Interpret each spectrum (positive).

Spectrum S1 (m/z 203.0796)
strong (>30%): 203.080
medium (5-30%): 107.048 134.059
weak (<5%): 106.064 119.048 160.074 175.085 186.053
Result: The ion is C11H11N2O2+. Eluted at 1.9 min.
Fragment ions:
  m/z 203.080 C11H11N2O2+ (precursor)
  m/z 186.053 C11H8NO2+ (loss of NH3)
  m/z 175.085 C10H11N2O+ (loss of CO)
  m/z 160.074 C10H10NO+ (loss of HNCO)
  m/z 134.059 C8H8NO+ (loss of C3H3NO)
  m/z 119.048 C8H7O+ (loss of C3H4N2O)
  m/z 107.048 C7H7O+ (loss of C4H4N2O)
  m/z 106.064 C7H8N+ (loss of C4H3NO2)

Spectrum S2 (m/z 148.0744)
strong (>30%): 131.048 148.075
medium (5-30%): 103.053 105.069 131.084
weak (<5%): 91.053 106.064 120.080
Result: The ion is C9H10NO+. Likely class: Cinnamic acids and derivatives. Eluted at 2.0 min.
Fragment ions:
  m/z 148.075 C9H10NO+ (precursor)
  m/z 131.048 C9H7O+ (loss of NH3)
  m/z 105.069 C8H9+ (loss of HNCO)
  m/z 103.053 C8H7+ (loss of CH3NO)

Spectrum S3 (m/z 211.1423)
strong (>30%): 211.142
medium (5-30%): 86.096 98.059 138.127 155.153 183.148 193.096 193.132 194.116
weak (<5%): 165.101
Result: C11H19N2O2+; most likely C11H18N2O2 as [M+H]+. No structure assigned. Eluted at 2.0 min.
Fragment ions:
  m/z 211.142 C11H19N2O2+ (precursor)
  m/z 194.116 C11H16NO2+ (loss of NH3)
  m/z 193.132 C11H17N2O+ (loss of H2O)
  m/z 183.148 C10H19N2O+ (loss of CO)
  m/z 165.101 C9H13N2O+ (loss of C2H6O)
  m/z 155.153 C9H19N2+ (loss of C2O2)
  m/z 138.127 C9H16N+ (loss of C2H3NO2)
  m/z 98.059 C5H8NO+
  m/z 86.096 C5H12N+

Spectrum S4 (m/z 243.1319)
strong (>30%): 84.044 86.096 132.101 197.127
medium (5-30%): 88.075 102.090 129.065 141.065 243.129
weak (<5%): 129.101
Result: C11H19N2O4+; most likely C11H18N2O4 as [M+H]+. No structure assigned. Likely class: Carboxylic acids and derivatives. Eluted at 2.0 min.
Possible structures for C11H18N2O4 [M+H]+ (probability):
  7% 3-(5-butan-2-yl-3,6-dioxopiperazin-2-yl)propanoic acid, CCC(C)C1NC(=O)C(CCC(=O)O)NC1=O
  6% PyroglutamylIsoleucine, CCC(C)C(NC(=O)C1CCC(=O)N1)C(=O)O
  5% Pyroglutamylleucine, CC(C)CC(NC(=O)C1CCC(=O)N1)C(=O)O
  82% other
Fragment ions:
  m/z 197.127 C10H17N2O2+ (loss of CH2O2)
  m/z 141.065 C6H9N2O2+
  m/z 132.101 C6H14NO2+
  m/z 129.065 C5H9N2O2+
  m/z 102.090 C5H12NO+
  m/z 88.075 C4H10NO+
  m/z 86.096 C5H12N+
  m/z 84.044 C4H6NO+

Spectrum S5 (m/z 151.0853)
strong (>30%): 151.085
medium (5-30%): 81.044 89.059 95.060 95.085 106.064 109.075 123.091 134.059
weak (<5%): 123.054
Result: The ion is C8H11N2O+. Eluted at 2.0 min.
Fragment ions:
  m/z 151.085 C8H11N2O+ (precursor)
  m/z 134.059 C8H8NO+ (loss of NH3)
  m/z 123.091 C7H11N2+ (loss of CO)
  m/z 123.054 C6H7N2O+ (loss of C2H4)
  m/z 109.075 C6H9N2+ (loss of C2H2O)
  m/z 106.064 C7H8N+ (loss of CH3NO)
  m/z 95.085 C7H11+ (loss of CN2O)
  m/z 95.060 C5H7N2+ (loss of C3H4O)
  m/z 81.044 C4H5N2+ (loss of C4H6O)

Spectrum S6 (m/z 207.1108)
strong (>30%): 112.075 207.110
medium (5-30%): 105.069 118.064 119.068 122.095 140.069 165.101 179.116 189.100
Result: The ion is C11H15N2O2+. Eluted at 2.1 min.
Fragment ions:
  m/z 207.110 C11H15N2O2+ (precursor)
  m/z 189.100 C11H13N2O+ (loss of H2O)
  m/z 179.116 C10H15N2O+ (loss of CO)
  m/z 165.101 C9H13N2O+ (loss of C2H2O)
  m/z 140.069 C7H10NO2+ (loss of C4H5N)
  m/z 122.095 C8H12N+ (loss of C3H3NO2)
  m/z 118.064 C8H8N+ (loss of C3H7NO2)
  m/z 112.075 C6H10NO+ (loss of C5H5NO)
  m/z 105.069 C8H9+

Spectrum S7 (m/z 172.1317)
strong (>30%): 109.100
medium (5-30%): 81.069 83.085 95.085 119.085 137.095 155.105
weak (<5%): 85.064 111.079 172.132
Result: C9H18NO2+; most likely C9H14O2 as [M+NH4]+. No structure assigned. Eluted at 2.1 min.
Fragment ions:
  m/z 172.132 C9H18NO2+ (precursor)
  m/z 155.105 C9H15O2+ (loss of NH3)
  m/z 137.095 C9H13O+ (loss of H2O + NH3)
  m/z 119.085 C9H11+ (loss of 2 H2O + NH3)
  m/z 109.100 C8H13+ (loss of CH5NO2)
  m/z 95.085 C7H11+ (loss of C2H7NO2)
  m/z 83.085 C6H11+ (loss of C3H7NO2)
  m/z 81.069 C6H9+ (loss of C3H9NO2)

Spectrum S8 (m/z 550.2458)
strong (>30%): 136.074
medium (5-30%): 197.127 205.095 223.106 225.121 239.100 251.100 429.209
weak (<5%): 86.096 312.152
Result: C25H36N5O9+; most likely C25H35N5O9 as [M+H]+. No structure assigned. Likely class: Polypeptides. Eluted at 2.1 min.
Possible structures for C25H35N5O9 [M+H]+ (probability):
  12% CC(C)CC(NC(=O)C1CCC(=O)N1)C(=O)NC(CO)C(=O)NC(Cc1ccc(O)cc1)C(=O)NCC(=O)O (in silico)
  4% CCC(C)C(NC(=O)C1CCC(=O)N1)C(=O)NC(CO)C(=O)NC(Cc1ccc(O)cc1)C(=O)NCC(=O)O (in silico)
  84% other
Fragment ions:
  m/z 312.152 C14H22N3O5+
  m/z 251.100 C12H15N2O4+
  m/z 239.100 C11H15N2O4+
  m/z 225.121 C11H17N2O3+
  m/z 223.106 C11H15N2O3+
  m/z 205.095 C11H13N2O2+
  m/z 197.127 C10H17N2O2+
  m/z 136.074 C8H10NO+
  m/z 86.096 C5H12N+

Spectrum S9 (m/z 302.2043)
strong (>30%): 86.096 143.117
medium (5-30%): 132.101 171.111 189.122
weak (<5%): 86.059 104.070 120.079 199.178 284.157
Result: C14H28N3O4+; most likely C14H27N3O4 as [M+H]+. No structure assigned. Eluted at 2.1 min.
Possible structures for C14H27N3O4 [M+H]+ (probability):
  13% CC(C)CC(N)C(=O)NCC(=O)NC(CC(C)C)C(=O)O
  8% Leu-Gly-Ile, CCC(C)C(NC(=O)CNC(=O)C(N)CC(C)C)C(=O)O
  7% Ile-Gly-Leu, CCC(C)C(N)C(=O)NCC(=O)NC(CC(C)C)C(=O)O
  5% Ile-Gly-Ile, CCC(C)C(N)C(=O)NCC(=O)NC(C(=O)O)C(C)CC
  67% other
Fragment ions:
  m/z 189.122 C8H17N2O3+
  m/z 171.111 C8H15N2O2+
  m/z 143.117 C7H15N2O+
  m/z 132.101 C6H14NO2+
  m/z 86.096 C5H12N+

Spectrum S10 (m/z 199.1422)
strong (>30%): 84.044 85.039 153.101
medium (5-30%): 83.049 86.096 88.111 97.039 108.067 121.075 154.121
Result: The ion is C10H19N2O2+. Eluted at 2.1 min.
Fragment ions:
  m/z 154.121 C9H16NO+ (loss of CH3NO)
  m/z 153.101 C8H13N2O+ (loss of C2H6O)
  m/z 121.075 C7H9N2+ (loss of C3H10O2)
  m/z 97.039 C4H5N2O+
  m/z 88.111 C5H14N+
  m/z 86.096 C5H12N+
  m/z 85.039 C3H5N2O+
  m/z 84.044 C4H6NO+
  m/z 83.049 C5H7O+

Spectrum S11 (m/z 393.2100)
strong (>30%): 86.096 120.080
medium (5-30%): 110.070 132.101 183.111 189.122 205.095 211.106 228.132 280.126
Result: C19H29N4O5+; most likely C19H28N4O5 as [M+H]+. No structure assigned. Eluted at 2.1 min.
Fragment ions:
  m/z 280.126 C13H18N3O4+
  m/z 228.132 C10H18N3O3+
  m/z 211.106 C10H15N2O3+
  m/z 205.095 C11H13N2O2+
  m/z 189.122 C8H17N2O3+
  m/z 183.111 C9H15N2O2+
  m/z 132.101 C6H14NO2+
  m/z 120.080 C8H10N+
  m/z 110.070 C5H8N3+
  m/z 86.096 C5H12N+

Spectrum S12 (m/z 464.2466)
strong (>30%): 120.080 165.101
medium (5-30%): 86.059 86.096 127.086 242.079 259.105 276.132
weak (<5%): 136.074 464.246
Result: C22H34N5O6+; most likely C22H33N5O6 as [M+H]+. No structure assigned. Eluted at 2.2 min.
Fragment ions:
  m/z 464.246 C22H34N5O6+ (precursor)
  m/z 276.132 C14H18N3O3+
  m/z 259.105 C14H15N2O3+
  m/z 242.079 C14H12NO3+
  m/z 165.101 C9H13N2O+
  m/z 136.074 C8H10NO+
  m/z 127.086 C6H11N2O+
  m/z 120.080 C8H10N+
  m/z 86.096 C5H12N+
  m/z 86.059 C4H8NO+

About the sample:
Species: Homo sapiens
MS platform: Q Exactive
Clinical group: no disease reported
Method: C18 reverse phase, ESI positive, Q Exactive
Material: tooth powder
Extract: methanol-water (1:1)
Title: phase2 1000 teeth
Repository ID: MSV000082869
